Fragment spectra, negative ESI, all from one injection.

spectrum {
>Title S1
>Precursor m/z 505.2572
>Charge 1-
78.9591[134] O3P-;152.9960[110] C3H6O5P-;277.2172[701] C18H29O2-;279.2329[463] C18H31O2-;280.2363[1000];505.2565[227] precursor
}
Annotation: Level 3: LPG 18:3 | C24H43O9P | [M-H]-. Double-bond position and branching are not determined. CE 27.5.

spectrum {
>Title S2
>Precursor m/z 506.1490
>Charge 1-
58.9961[157] C2H3S-;102.9860[1000] C3H3O2S-;120.9966[86] C3H5O3S-;122.0375[57];152.0718[404] C8H10NO2-;163.0072[81] C5H7O4S-;223.0436[60] C11H11O3S-;342.1344[72] C19H20NO5-
}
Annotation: Formula only (level 4): C24H29NO9S, [M-H]-. CE 27.5.

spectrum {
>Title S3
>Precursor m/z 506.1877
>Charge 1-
59.0137[40] C2H3O2-;61.9883[1000];443.1920[196]
}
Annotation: Precursor ion composition C21H32NO13-; no structure assigned. CE 27.5.

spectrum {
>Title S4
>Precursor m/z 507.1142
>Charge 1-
57.0345[122] C3H5O-;125.0245[1000] C6H5O3-;151.0037[90];152.0116[167] C7H4O4-•;153.0195[64] C7H5O4-;178.9987[71];217.0506[106] C12H9O4-;259.0611[143] C14H11O5-;
275.0558[74] C14H11O6-;285.0403[258] C15H9O6-;303.0511[77] C15H11O7-;479.1196[193] C22H23O12-;489.1038[102] C23H21O12-;507.1143[881] precursor
}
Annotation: Ion formula C23H23O13-; adduct and structure open. Class: Flavonoids. (p = 1.00). CE 27.5.

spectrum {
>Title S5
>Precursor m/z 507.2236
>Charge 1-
59.0138[224] C2H3O2-;71.0138[104] C3H3O2-;73.0293[13] C3H5O2-;83.0141[10] C4H3O2-;85.0295[28] C4H5O2-;89.0245[69] C3H5O3-;95.0140[10] C5H3O2-;101.0244[71] C4H5O3-;
113.0245[37] C5H5O3-;119.0351[25] C4H7O4-;245.1548[177] C16H21O2-;289.1455[11] C17H21O4-;301.1809[8];507.2235[1000] precursor
}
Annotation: Ion C26H35O10-, likely [M-H]- of C26H36O10; structure open. (p = 0.95). CE 27.5.

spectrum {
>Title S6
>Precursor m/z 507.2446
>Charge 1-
59.0138[656] C2H3O2-;71.0138[813] C3H3O2-;73.0294[246] C3H5O2-;83.0139[96] C4H3O2-;85.0295[303] C4H5O2-;89.0245[355] C3H5O3-;99.0085[96] C4H3O3-;101.0245[486] C4H5O3-;
113.0245[318] C5H5O3-;131.0350[105] C5H7O4-;159.0301[92] C6H7O5-;161.0456[421] C6H9O5-;315.1811[920] C16H27O6-;447.2233[1000] C21H35O10-
}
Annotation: Ion C23H39O12-, likely [M+CH3COO]- of C21H36O10; structure open. Class: Prenol lipids. (p = 0.95). CE 27.5.

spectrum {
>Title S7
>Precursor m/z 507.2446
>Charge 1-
59.0138[589] C2H3O2-;71.0138[424] C3H3O2-;73.0294[117] C3H5O2-;83.0136[48] C4H3O2-;85.0294[154] C4H5O2-;89.0244[262] C3H5O3-;99.0089[43] C4H3O3-;101.0245[270] C4H5O3-;
113.0245[112] C5H5O3-;131.0351[127] C5H7O4-;149.0455[80] C5H9O5-;161.0454[100] C6H9O5-;315.1808[126] C16H27O6-;447.2234[1000] C21H35O10-
}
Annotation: Ion C23H39O12-, likely [M+CH3COO]- of C21H36O10; structure open. Class: Prenol lipids. (p = 0.96). CE 27.5.

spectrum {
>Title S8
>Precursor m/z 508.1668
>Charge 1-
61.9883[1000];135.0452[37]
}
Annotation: The ion is best explained as C20H30NO14-. CE 27.5.

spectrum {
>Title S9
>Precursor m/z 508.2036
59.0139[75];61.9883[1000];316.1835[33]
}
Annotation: No confident match or formula. CE 27.5.

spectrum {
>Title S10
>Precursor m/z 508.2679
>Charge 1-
61.9883[121];78.9592[226] O3P-;139.1128[67] C9H15O-;140.0116[64] C2H7NO4P-;162.8394[99];171.1027[215] C9H15O3-;185.1191[55] C10H17O3-;211.1342[94] C12H19O3-;
211.1536[34];214.0492[56] C5H13NO6P-;293.2118[152] C18H29O3-;311.2227[1000] C18H31O4-;508.2675[689] precursor
}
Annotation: Ion formula C23H43NO9P-; adduct and structure open. Class: Glycerophospholipids. (p = 0.94). CE 27.5.

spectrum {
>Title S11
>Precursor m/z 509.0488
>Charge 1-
59.0138[51] C2H3O2- acetate or sugar cross-ring ion;87.0087[130] C3H3O3-;112.9882[124] C4HO4-;134.0374[54];135.0452[748] C8H7O2-;149.0092[1000] C4H5O6-;161.0246[76] C9H5O3-;179.0350[864] C9H7O4- caffeate;
191.0343[84] C10H7O4-;215.0937[88];219.0295[99] C11H7O5-;293.0302[174] C13H9O8-;311.0410[482] C13H11O9-;380.3752[58]
}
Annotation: C22H18O12, seen as [M+Cl]-; assigned to Chicoric acid, O=C(C=Cc1ccc(O)c(O)c1)OC(C(=O)O)C(OC(=O)C=Cc1ccc(O)c(O)c1)C(=O)O. Class: Carboxylic acids and derivatives. (p = 0.91). CE 27.5.
Candidates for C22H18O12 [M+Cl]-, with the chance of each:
  Chicoric acid, O=C(C=Cc1ccc(O)c(O)c1)OC(C(=O)O)C(OC(=O)C=Cc1ccc(O)c(O)c1)C(=O)O 0.91
  O=COC(OC(=O)C=Cc1ccc(O)c(O)c1)C(OC(=O)C=Cc1ccc(O)c(O)c1)C(=O)O 0.04
  other 0.05

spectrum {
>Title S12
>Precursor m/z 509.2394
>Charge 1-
59.0138[179] C2H3O2-;71.0138[92] C3H3O2-;89.0245[99] C3H5O3-;113.0245[42] C5H5O3-;119.0350[36];229.1596[151] C16H21O-;255.1753[71] C18H23O-;285.1861[139] C19H25O2-;
303.1966[129] C19H27O3-;329.1758[268] C20H25O4-;347.1862[1000] C20H27O5-;348.1898[44];389.1970[350] C22H29O6-;509.2385[273] precursor
}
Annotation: Ion C26H37O10-, likely [M-H]- of C26H38O10; structure open. (p = 0.97). CE 27.5.

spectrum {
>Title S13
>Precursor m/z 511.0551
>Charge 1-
96.9601[355] HO4S-;117.0346[50] C8H5O-;269.0451[42] C15H9O5-;281.0455[49] C16H9O5-;282.0532[45];283.0610[499] C16H11O5-;295.0605[53];311.0560[749] C17H11O6-;
323.0545[83];341.0666[238] C18H13O7-;353.0673[31];431.0980[1000] C21H19O10-;511.0571[173] precursor
}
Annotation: Ion C21H19O13S-, likely [M-H]- of C21H20O13S; structure open. (p = 0.97). CE 27.5.

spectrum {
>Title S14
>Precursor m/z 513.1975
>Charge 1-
59.0138[711] C2H3O2-;71.0138[243] C3H3O2-;73.0295[439] C3H5O2-;83.0139[115] C4H3O2-;83.0503[139] C5H7O-;85.0295[52] C4H5O2-;89.0245[94] C3H5O3-;101.0245[270] C4H5O3-;
113.0244[72] C5H5O3-;161.0456[42] C6H9O5-;203.1442[42] C14H19O-;351.2168[38];469.2076[1000] C23H33O10-;470.2138[44]
}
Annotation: Ion formula C24H33O12-; adduct and structure open. Class: Prenol lipids. (p = 0.99). CE 27.5.

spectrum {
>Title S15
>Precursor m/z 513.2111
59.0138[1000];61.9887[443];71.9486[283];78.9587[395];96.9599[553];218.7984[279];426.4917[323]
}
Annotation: Not annotated. CE 27.5.

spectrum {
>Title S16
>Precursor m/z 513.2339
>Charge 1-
59.0138[1000] C2H3O2-;61.9883[96];71.0138[246] C3H3O2-;73.0295[103] C3H5O2-;83.0138[72] C4H3O2-;85.0294[137] C4H5O2-;89.0245[65] C3H5O3-;101.0244[223] C4H5O3-;
113.0246[134] C5H5O3-;351.2176[161];383.2431[208];409.2223[93];427.2336[79] C22H35O8-;469.2440[526] C24H37O9-
}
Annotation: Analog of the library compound (C=C1C(OC2OC(CO)C(O)C(O)C2O)CC2C(C)(C)C(O)CCC2(C)C1CCC(C)=CCOC(=O)CC(=O)O); mass difference -56.0626, -C4H8. Likely C25H38O11, observed as [M-H]-. The scaffold is a hypothesis. CE 27.5.

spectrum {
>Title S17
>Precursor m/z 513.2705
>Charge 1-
59.0138[546] C2H3O2-;61.9882[38];71.0138[85] C3H3O2-;89.0244[75] C3H5O3-;101.0243[43] C4H5O3-;113.0244[39];119.0350[37];247.2068[119] C17H27O-;
291.1967[439] C18H27O3-;333.2065[147];351.2175[1000] C20H31O5-;352.2216[45];393.2294[57] C22H33O6-;513.2702[519] precursor
}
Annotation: Ion C26H41O10-, likely [M-H]- of C26H42O10; structure open. (p = 0.99). CE 27.5.

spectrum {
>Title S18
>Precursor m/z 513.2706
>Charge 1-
59.0138[604] C2H3O2-;61.9883[50];71.0138[153] C3H3O2-;85.0295[45] C4H5O2-;89.0244[90] C3H5O3-;101.0245[85] C4H5O3-;113.0245[84] C5H5O3-;247.2064[102] C17H27O-;
291.1966[606] C18H27O3-;333.2073[110] C20H29O4-;351.2175[1000] C20H31O5-;352.2200[39];393.2297[85] C22H33O6-;513.2704[647] precursor
}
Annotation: Ion formula C26H41O10-; adduct and structure open. (p = 1.00). CE 27.5.

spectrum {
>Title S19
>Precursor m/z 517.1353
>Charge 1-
59.0138[631] C2H3O2-;61.9884[183];87.0088[196] C3H3O3-;112.9881[740] C4HO4-;116.9286[512];135.0453[468] C8H7O2-;135.1180[148] C10H15-;149.0090[159] C4H5O6-;
179.0352[279] C9H7O4-;179.1078[694] C11H15O2-;219.0296[212] C11H7O5-;223.0975[1000] C12H15O4-;293.0299[258] C13H9O8-;355.1032[367] C16H19O9-
}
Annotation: Ion formula C25H25O12-; adduct and structure open. (p = 0.99). CE 27.5.

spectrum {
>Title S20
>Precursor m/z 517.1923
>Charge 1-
59.0138[443] C2H3O2-;71.0138[208] C3H3O2-;73.0294[103] C3H5O2-;85.0296[78] C4H5O2-;89.0244[146] C3H5O3-;101.0243[144] C4H5O3-;103.0403[142] C4H7O3-;119.0350[74] C4H7O4-;
125.0244[152] C6H5O3-;130.0424[205] C9H6O-•;131.0503[982] C9H7O-;149.0609[1000] C9H9O2-;163.0611[151] C6H11O5-;307.1039[238] C12H19O9-
}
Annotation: Ion formula C23H33O13-; adduct and structure open. (p = 0.99). CE 27.5.

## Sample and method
Source given for the study: Sagittaria trifolia
MS platform: Q Exactive
Title: Reference metabolome of Sagittaria trifolia, several tissues, redundant spectra removed
